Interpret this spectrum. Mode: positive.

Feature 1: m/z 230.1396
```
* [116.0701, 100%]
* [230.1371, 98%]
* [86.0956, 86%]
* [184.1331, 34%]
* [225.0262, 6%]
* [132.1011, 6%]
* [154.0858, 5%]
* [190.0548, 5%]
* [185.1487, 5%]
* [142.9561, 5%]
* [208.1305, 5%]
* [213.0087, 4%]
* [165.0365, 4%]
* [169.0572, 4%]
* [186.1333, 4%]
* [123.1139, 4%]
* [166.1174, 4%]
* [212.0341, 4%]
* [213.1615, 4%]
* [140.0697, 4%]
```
Ion C11H20NO4+, likely [M+H]+ of C11H19NO4; structure open. Class: Carboxylic acids and derivatives. tR 97 s.
Structure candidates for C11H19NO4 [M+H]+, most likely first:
  CCC(=O)CC(=O)NC(C(=O)O)C(C)CC (in silico), p=0.14
  2-(2,2-dimethylpropylideneamino)-3-methylpentanedioic acid, CC(CC(=O)O)C(N=CC(C)(C)C)C(=O)O, p=0.03
  something else, p=0.83

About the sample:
Organism or sample type: Homo sapiens
Instrument: maXis
Study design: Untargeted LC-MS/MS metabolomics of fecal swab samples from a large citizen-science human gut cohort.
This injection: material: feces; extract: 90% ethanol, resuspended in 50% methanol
Project: AmericanGut3K dataset
Keywords: Fecal
